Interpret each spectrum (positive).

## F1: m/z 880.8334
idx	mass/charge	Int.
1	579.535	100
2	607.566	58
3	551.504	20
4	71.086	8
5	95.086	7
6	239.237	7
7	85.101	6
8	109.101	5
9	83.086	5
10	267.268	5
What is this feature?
Lipid: TG 52:0 (C55H106O6, [M+NH4]+). Only the total of carbons and double bonds is known.
Assigned peaks: 607.566 C39H75O4+ | 579.535 C37H71O4+ | 551.504 C35H67O4+ | 267.268 C18H35O+ | 239.237 C16H31O+ | 109.101 C8H13+ | 95.086 C7H11+ | 85.101 C6H13+ | 83.086 C6H11+ | 71.086 C5H11+

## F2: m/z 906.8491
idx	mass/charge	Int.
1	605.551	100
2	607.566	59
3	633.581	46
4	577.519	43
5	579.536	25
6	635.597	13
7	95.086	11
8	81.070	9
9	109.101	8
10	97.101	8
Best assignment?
triacylglycerol; TG 54:1; C57H108O6; [M+NH4]+.
Assigned peaks: 635.597 C41H79O4+ | 633.581 C41H77O4+ | 607.566 C39H75O4+ | 605.551 C39H73O4+ | 579.536 C37H71O4+ | 577.519 C37H69O4+ | 109.101 C8H13+ | 97.101 C7H13+ | 95.086 C7H11+ | 81.070 C6H9+

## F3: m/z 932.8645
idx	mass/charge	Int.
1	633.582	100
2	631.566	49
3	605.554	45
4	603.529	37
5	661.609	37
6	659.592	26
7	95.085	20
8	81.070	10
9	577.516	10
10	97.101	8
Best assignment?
triacylglycerol; TG 56:2; C59H110O6; [M+NH4]+. Only the total of carbons and double bonds is known.
Assigned peaks: 633.582 C41H77O4+ | 631.566 C41H75O4+ | 97.101 C7H13+ | 95.085 C7H11+ | 81.070 C6H9+

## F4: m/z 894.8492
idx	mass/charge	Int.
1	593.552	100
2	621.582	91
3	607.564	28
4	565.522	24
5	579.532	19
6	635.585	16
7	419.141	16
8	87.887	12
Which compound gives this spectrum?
triacylglycerol; TG 53:0; C56H108O6; [M+NH4]+.
Assigned peaks: 621.582 C40H77O4+ | 607.564 C39H75O4+ | 593.552 C38H73O4+ | 579.532 C37H71O4+

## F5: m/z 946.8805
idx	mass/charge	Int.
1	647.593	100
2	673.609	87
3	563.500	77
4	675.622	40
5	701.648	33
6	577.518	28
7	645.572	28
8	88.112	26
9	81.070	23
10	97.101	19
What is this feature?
Precursor ion composition C60H116NO6+; no structure assigned.
Assigned peaks: 577.518 C37H69O4+ | 97.101 C7H13+ | 88.112 C5H14N+ | 81.070 C6H9+

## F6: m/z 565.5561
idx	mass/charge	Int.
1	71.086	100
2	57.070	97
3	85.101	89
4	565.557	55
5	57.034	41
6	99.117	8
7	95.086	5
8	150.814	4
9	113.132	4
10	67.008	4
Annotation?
Precursor ion composition C37H73O3+; no structure assigned.
Assigned peaks: 565.557 C37H73O3+ precursor | 113.132 C8H17+ | 99.117 C7H15+ | 95.086 C7H11+ | 85.101 C6H13+ | 71.086 C5H11+ | 57.070 C4H9+ | 57.034 C3H5O+

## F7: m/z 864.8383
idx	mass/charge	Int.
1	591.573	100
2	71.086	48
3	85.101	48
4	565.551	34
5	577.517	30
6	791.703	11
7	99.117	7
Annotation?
Likely formula C55H106O5 ([M+NH4]+, ion C55H110NO5+).
Assigned peaks: 591.573 C39H75O3+ | 99.117 C7H15+ | 85.101 C6H13+ | 71.086 C5H11+

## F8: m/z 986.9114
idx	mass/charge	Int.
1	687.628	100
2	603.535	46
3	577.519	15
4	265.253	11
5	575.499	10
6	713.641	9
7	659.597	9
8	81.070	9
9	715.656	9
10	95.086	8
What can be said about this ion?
Lipid: TG 60:3 (C63H116O6, [M+NH4]+).
Assigned peaks: 687.628 C45H83O4+ | 659.597 C43H79O4+ | 603.535 C39H71O4+ | 577.519 C37H69O4+ | 265.253 C18H33O+ | 95.086 C7H11+ | 81.070 C6H9+

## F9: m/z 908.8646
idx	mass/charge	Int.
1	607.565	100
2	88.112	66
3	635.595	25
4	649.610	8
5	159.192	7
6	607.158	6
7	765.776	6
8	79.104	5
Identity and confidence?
Ion formula C57H114NO6+; adduct and structure open. Likely class: Glycerolipids.
Assigned peaks: 635.595 C41H79O4+ | 607.565 C39H75O4+

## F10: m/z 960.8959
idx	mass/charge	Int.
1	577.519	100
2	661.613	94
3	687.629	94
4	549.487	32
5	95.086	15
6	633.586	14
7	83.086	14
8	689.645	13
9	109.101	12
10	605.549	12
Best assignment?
Level 3: TG 58:2 | C61H114O6 | [M+NH4]+. Sum composition; the individual chains are not resolved.
Assigned peaks: 689.645 C45H85O4+ | 687.629 C45H83O4+ | 661.613 C43H81O4+ | 605.549 C39H73O4+ | 577.519 C37H69O4+ | 549.487 C35H65O4+ | 109.101 C8H13+ | 95.086 C7H11+ | 83.086 C6H11+

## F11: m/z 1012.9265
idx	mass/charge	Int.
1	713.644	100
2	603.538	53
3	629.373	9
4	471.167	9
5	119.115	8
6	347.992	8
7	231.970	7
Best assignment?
Lipid: TG 62:4 (C65H118O6, [M+NH4]+).
Assigned peaks: 713.644 C47H85O4+

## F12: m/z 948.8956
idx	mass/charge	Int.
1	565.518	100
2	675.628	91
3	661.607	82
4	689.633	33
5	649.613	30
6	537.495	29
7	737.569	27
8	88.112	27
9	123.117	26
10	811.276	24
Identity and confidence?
Ion formula C60H118NO6+; adduct and structure open. Likely class: Glycerolipids.
Assigned peaks: 689.633 C44H83NO4+• | 675.628 C44H83O4+ | 649.613 C42H81O4+ | 565.518 C36H69O4+ | 123.117 C9H15+

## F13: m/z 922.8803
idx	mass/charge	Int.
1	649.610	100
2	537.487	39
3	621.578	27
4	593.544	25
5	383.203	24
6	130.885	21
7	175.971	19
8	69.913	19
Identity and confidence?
Likely formula C58H112O6 ([M+NH4]+, ion C58H116NO6+).
Assigned peaks: 649.610 C42H81O4+ | 537.487 C34H65O4+

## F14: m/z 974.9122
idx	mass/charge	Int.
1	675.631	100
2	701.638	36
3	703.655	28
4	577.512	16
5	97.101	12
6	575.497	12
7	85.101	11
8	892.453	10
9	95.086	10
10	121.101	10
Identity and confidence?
Lipid: TG 59:2 (C62H116O6, [M+NH4]+).
Assigned peaks: 675.631 C44H83O4+ | 121.101 C9H13+ | 97.101 C7H13+ | 95.086 C7H11+ | 85.101 C6H13+

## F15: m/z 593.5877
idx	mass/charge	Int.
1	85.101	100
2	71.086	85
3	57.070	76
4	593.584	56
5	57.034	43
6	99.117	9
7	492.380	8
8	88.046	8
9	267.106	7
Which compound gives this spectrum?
The ion is best explained as C39H77O3+.
Assigned peaks: 593.584 C39H77O3+ precursor | 99.117 C7H15+ | 85.101 C6H13+ | 71.086 C5H11+ | 57.070 C4H9+ | 57.034 C3H5O+

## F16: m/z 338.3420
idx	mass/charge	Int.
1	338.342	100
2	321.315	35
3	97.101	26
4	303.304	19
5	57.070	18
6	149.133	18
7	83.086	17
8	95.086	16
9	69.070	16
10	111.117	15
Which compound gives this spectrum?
Likely formula C22H43NO ([M+H]+, ion C22H44NO+). Likely class: Fatty Acyls.
Assigned peaks: 338.342 C22H44NO+ precursor | 321.315 C22H41O+ (loss of NH3) | 303.304 C22H39+ (loss of H2O + NH3) | 149.133 C11H17+ (loss of C11H27NO) | 111.117 C8H15+ | 97.101 C7H13+ | 95.086 C7H11+ | 83.086 C6H11+ | 69.070 C5H9+ | 57.070 C4H9+

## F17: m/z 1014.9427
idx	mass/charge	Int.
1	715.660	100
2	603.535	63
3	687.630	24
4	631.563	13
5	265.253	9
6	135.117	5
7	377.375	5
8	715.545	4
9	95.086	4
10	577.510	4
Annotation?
Lipid: TG 62:3 (C65H120O6, [M+NH4]+).
Assigned peaks: 715.660 C47H87O4+ | 687.630 C45H83O4+ | 631.563 C41H75O4+ | 603.535 C39H71O4+ | 265.253 C18H33O+ | 135.117 C10H15+ | 95.086 C7H11+

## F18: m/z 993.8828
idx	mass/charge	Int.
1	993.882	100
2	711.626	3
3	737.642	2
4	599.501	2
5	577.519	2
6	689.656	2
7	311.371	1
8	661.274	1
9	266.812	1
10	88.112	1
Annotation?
Best ion formula, uncertain: C63H118NaO6+.
Assigned peaks: 993.882 C63H118NaO6+ precursor | 737.642 C47H86NaO4+ | 689.656 C47H86NaO+ | 577.519 C37H69O4+

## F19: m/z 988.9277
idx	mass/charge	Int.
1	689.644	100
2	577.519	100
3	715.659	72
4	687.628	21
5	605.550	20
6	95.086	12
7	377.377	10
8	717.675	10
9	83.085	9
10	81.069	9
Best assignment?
[M+NH4]+ of TG 60:2, C63H118O6 (rule-based lipid annotation).
Assigned peaks: 717.675 C47H89O4+ | 715.659 C47H87O4+ | 689.644 C45H85O4+ | 687.628 C45H83O4+ | 605.550 C39H73O4+ | 577.519 C37H69O4+ | 377.377 C26H49O+ | 95.086 C7H11+ | 83.085 C6H11+ | 81.069 C6H9+

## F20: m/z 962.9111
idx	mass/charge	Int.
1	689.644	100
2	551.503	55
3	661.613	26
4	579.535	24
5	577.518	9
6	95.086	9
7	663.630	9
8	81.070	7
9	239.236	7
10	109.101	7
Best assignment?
[M+NH4]+ of TG 58:1, C61H116O6 (rule-based lipid annotation).
Assigned peaks: 689.644 C45H85O4+ | 663.630 C43H83O4+ | 661.613 C43H81O4+ | 579.535 C37H71O4+ | 577.518 C37H69O4+ | 551.503 C35H67O4+ | 239.236 C16H31O+ | 109.101 C8H13+ | 95.086 C7H11+ | 81.070 C6H9+

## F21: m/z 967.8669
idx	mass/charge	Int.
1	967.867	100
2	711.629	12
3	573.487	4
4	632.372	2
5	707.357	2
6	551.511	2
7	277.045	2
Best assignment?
Best ion formula, uncertain: C61H116NaO6+.
Assigned peaks: 967.867 C61H116NaO6+ precursor | 711.629 C45H84NaO4+

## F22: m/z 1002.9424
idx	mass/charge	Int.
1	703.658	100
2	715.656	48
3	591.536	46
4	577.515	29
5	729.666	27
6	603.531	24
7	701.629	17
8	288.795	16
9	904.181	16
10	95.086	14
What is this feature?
Level 3: TG 61:2 | C64H120O6 | [M+NH4]+. Sum composition; the individual chains are not resolved.
Assigned peaks: 703.658 C46H87O4+ | 701.629 C45H83NO4+• | 591.536 C38H71O4+ | 95.086 C7H11+

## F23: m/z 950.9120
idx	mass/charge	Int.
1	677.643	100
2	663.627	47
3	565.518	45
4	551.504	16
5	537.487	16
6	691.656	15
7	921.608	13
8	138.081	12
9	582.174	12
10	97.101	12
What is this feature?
triacylglycerol; TG 57:0; C60H116O6; [M+NH4]+.
Assigned peaks: 677.643 C44H85O4+ | 663.627 C43H83O4+ | 565.518 C36H69O4+ | 551.504 C35H67O4+ | 537.487 C34H65O4+ | 97.101 C7H13+

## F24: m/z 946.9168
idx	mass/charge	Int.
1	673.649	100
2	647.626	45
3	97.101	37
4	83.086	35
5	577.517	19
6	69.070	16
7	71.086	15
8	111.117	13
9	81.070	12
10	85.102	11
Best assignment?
Best ion formula, uncertain: C61H120NO5+.
Assigned peaks: 673.649 C45H85O3+ | 577.517 C37H69O4+ | 111.117 C8H15+ | 97.101 C7H13+ | 85.102 C6H13+ | 83.086 C6H11+ | 81.070 C6H9+ | 71.086 C5H11+ | 69.070 C5H9+

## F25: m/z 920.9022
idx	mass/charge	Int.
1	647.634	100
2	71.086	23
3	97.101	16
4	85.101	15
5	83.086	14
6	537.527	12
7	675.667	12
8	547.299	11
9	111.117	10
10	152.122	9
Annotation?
C59H118NO5+ fits the precursor and fragments; [M+NH4]+ of C59H114O5. Structure not assigned.
Assigned peaks: 675.667 C45H87O3+ | 647.634 C43H83O3+ | 111.117 C8H15+ | 97.101 C7H13+ | 85.101 C6H13+ | 83.086 C6H11+ | 71.086 C5H11+

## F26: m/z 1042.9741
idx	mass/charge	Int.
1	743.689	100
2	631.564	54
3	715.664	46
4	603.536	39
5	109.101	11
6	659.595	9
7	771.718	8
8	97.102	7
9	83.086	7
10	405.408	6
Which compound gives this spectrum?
Likely formula C67H124O6 ([M+NH4]+, ion C67H128NO6+). Likely class: Glycerolipids.
Assigned peaks: 743.689 C49H91O4+ | 659.595 C43H79O4+ | 631.564 C41H75O4+ | 603.536 C39H71O4+ | 405.408 C28H53O+ | 109.101 C8H13+ | 97.102 C7H13+ | 83.086 C6H11+

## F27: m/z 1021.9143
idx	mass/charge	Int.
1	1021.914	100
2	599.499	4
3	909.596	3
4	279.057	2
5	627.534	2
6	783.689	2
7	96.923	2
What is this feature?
Best ion formula, uncertain: C65H122NaO6+.
Assigned peaks: 1021.914 C65H122NaO6+ precursor | 783.689 C51H91O5+ | 599.499 C37H68NaO4+

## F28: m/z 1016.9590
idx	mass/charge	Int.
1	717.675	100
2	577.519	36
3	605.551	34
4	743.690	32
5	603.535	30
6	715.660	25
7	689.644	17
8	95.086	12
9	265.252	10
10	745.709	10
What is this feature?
triacylglycerol; TG 62:2; C65H122O6; [M+NH4]+. Only the total of carbons and double bonds is known.
Assigned peaks: 745.709 C49H93O4+ | 743.690 C49H91O4+ | 717.675 C47H89O4+ | 715.660 C47H87O4+ | 689.644 C45H85O4+ | 605.551 C39H73O4+ | 603.535 C39H71O4+ | 577.519 C37H69O4+ | 265.252 C18H33O+ | 95.086 C7H11+

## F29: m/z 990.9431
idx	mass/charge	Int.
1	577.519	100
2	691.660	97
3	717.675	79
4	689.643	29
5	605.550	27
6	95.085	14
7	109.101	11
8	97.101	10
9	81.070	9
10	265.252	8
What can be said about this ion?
[M+NH4]+ of TG 60:1, C63H120O6 (rule-based lipid annotation). Only the total of carbons and double bonds is known.
Assigned peaks: 717.675 C47H89O4+ | 691.660 C45H87O4+ | 689.643 C45H85O4+ | 605.550 C39H73O4+ | 577.519 C37H69O4+ | 265.252 C18H33O+ | 109.101 C8H13+ | 97.101 C7H13+ | 95.085 C7H11+ | 81.070 C6H9+

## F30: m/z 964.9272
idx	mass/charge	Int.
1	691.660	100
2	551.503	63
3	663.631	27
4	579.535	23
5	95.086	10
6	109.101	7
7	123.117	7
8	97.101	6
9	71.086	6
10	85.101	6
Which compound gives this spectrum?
Level 3: TG 58:0 | C61H118O6 | [M+NH4]+.
Assigned peaks: 691.660 C45H87O4+ | 663.631 C43H83O4+ | 579.535 C37H71O4+ | 551.503 C35H67O4+ | 123.117 C9H15+ | 109.101 C8H13+ | 97.101 C7H13+ | 95.086 C7H11+ | 85.101 C6H13+ | 71.086 C5H11+

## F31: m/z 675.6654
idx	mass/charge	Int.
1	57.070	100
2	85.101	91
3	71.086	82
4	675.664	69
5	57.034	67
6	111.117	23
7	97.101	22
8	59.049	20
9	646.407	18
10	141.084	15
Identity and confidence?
Formula only (level 4): ion C45H87O3+; adduct uncertain.
Assigned peaks: 675.664 C45H87O3+ precursor | 111.117 C8H15+ | 97.101 C7H13+ | 85.101 C6H13+ | 71.086 C5H11+ | 59.049 C3H7O+ | 57.070 C4H9+ | 57.034 C3H5O+

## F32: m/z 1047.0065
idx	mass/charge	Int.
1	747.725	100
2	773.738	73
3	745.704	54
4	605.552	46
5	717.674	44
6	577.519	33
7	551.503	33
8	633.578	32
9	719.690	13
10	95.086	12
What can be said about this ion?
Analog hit: TG 60:1 | [M+NH4]+ | delta +56.0626 | +C4H8. Ion C67H132NO6+, neutral C67H128O6. The link is tentative.
Assigned peaks: 773.738 C51H97O4+ | 747.725 C49H95O4+ | 717.674 C47H89O4+ | 605.552 C39H73O4+ | 577.519 C37H69O4+ | 95.086 C7H11+

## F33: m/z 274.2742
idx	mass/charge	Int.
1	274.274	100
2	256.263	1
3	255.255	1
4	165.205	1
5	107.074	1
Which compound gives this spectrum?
Ion formula C16H36NO2+; adduct and structure open.
Assigned peaks: 274.274 C16H36NO2+ precursor | 256.263 C16H34NO+ (loss of H2O)

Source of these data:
Organism or sample type: Homo sapiens
Acquired on: Thermo Q Exactive Orbitrap
Genotype: THEM6 knockout 1 (CRISPR)
Material: prostate cancer cells
Extract: butanol-methanol 1:1
Strain: 22Rv1
Sample: condition: 22rv1_T6_KO1; chromatography: Reversed phase; Acquity CSH C18 (100 x 2.1mm, 1.7um)
Project: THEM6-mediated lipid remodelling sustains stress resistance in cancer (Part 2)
